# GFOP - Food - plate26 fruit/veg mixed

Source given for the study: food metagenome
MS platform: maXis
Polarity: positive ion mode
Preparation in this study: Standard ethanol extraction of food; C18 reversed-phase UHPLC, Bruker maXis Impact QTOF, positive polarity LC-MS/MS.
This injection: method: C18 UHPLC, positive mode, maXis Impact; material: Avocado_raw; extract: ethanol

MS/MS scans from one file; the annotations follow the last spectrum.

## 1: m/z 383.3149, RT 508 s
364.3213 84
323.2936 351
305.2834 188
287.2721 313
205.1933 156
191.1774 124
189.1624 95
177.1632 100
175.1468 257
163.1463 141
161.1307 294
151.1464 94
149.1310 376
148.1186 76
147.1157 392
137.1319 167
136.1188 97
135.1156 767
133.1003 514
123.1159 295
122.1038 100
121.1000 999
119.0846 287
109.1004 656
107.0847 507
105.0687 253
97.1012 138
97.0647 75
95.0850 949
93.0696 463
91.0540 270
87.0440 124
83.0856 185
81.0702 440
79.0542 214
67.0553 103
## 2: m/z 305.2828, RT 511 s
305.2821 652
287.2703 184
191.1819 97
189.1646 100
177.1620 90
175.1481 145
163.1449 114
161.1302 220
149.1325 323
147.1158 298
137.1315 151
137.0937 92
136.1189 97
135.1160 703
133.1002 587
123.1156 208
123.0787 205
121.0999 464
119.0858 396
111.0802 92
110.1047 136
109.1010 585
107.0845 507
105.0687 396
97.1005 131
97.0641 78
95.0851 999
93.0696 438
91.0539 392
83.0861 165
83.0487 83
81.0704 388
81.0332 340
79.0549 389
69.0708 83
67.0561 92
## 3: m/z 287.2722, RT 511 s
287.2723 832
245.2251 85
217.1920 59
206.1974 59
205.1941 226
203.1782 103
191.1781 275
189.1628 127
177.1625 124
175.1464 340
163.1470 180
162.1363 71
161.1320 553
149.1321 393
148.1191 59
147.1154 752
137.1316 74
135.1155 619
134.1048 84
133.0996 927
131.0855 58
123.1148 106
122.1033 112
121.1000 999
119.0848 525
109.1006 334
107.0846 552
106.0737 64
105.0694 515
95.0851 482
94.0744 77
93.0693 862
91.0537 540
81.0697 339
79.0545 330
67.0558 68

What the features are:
1 (383.3149): Level 3: related to the [M+H]+ ion of Avocadene 2-acetate, C=CCCCCCCCCCCCC(O)CC(CO)OC(C)=O, with +C4H6 (+54.0470 Da). Formula C23H42O4, [M+H]+. The link is tentative.
Peak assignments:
- 323.2936 C21H39O2+ (loss of C2H4O2)
- 305.2834 C21H37O+ (loss of C2H6O3)
- 287.2721 C21H35+ (loss of C2H8O4)
- 205.1933 C15H25+ (loss of C8H18O4)
- 191.1774 C14H23+ (loss of C9H20O4)
- 189.1624 C14H21+ (loss of C9H22O4)
- 177.1632 C13H21+
- 175.1468 C13H19+
- 163.1463 C12H19+
- 161.1307 C12H17+
- 151.1464 C11H19+
- 149.1310 C11H17+
- 147.1157 C11H15+
- 137.1319 C10H17+
- 135.1156 C10H15+
- 133.1003 C10H13+
- 123.1159 C9H15+
- 121.1000 C9H13+
- 109.1004 C8H13+
- 107.0847 C8H11+
- 105.0687 C8H9+
- 97.1012 C7H13+
- 95.0850 C7H11+
- 93.0696 C7H9+
- 91.0540 C7H7+
- 87.0440 C4H7O2+
- 83.0856 C6H11+
- 81.0702 C6H9+
- 79.0542 C6H7+
2 (305.2828): The ion is C21H37O+. Estimated probability 1.00. May be an in-source fragment of 1.
Peak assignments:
- 305.2821 C21H37O+ (precursor)
- 287.2703 C21H35+ (loss of H2O)
- 177.1620 C13H21+ (loss of C8H16O)
- 175.1481 C13H19+ (loss of C8H18O)
- 149.1325 C11H17+ (loss of C10H20O)
- 147.1158 C11H15+ (loss of C10H22O)
- 137.1315 C10H17+ (loss of C11H20O)
- 135.1160 C10H15+ (loss of C11H22O)
- 133.1002 C10H13+ (loss of C11H24O)
- 123.1156 C9H15+ (loss of C12H22O)
- 123.0787 C8H11O+ (loss of C13H26)
- 121.0999 C9H13+ (loss of C12H24O)
- 119.0858 C9H11+ (loss of C12H26O)
- 111.0802 C7H11O+ (loss of C14H26)
- 109.1010 C8H13+ (loss of C13H24O)
- 107.0845 C8H11+ (loss of C13H26O)
- 105.0687 C8H9+
- 97.1005 C7H13+
- 97.0641 C6H9O+
- 95.0851 C7H11+
- 93.0696 C7H9+
- 91.0539 C7H7+
- 83.0861 C6H11+
- 83.0487 C5H7O+
- 81.0704 C6H9+
- 81.0332 C5H5O+
- 79.0549 C6H7+
3 (287.2722): The ion is C21H35+. Another ion of the same compound would help confirm this.
Peak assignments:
- 287.2723 C21H35+ (precursor)
- 245.2251 C18H29+ (loss of C3H6)
- 205.1941 C15H25+ (loss of C6H10)
- 203.1782 C15H23+ (loss of C6H12)
- 191.1781 C14H23+ (loss of C7H12)
- 189.1628 C14H21+ (loss of C7H14)
- 177.1625 C13H21+ (loss of C8H14)
- 175.1464 C13H19+ (loss of C8H16)
- 163.1470 C12H19+ (loss of C9H16)
- 161.1320 C12H17+ (loss of C9H18)
- 149.1321 C11H17+ (loss of C10H18)
- 147.1154 C11H15+ (loss of C10H20)
- 137.1316 C10H17+ (loss of C11H18)
- 135.1155 C10H15+ (loss of C11H20)
- 133.0996 C10H13+ (loss of C11H22)
- 131.0855 C10H11+ (loss of C11H24)
- 121.1000 C9H13+ (loss of C12H22)
- 119.0848 C9H11+ (loss of C12H24)
- 109.1006 C8H13+ (loss of C13H22)
- 107.0846 C8H11+ (loss of C13H24)
- 105.0694 C8H9+ (loss of C13H26)
- 95.0851 C7H11+ (loss of C14H24)
- 93.0693 C7H9+ (loss of C14H26)
- 91.0537 C7H7+ (loss of C14H28)
- 81.0697 C6H9+
- 79.0545 C6H7+
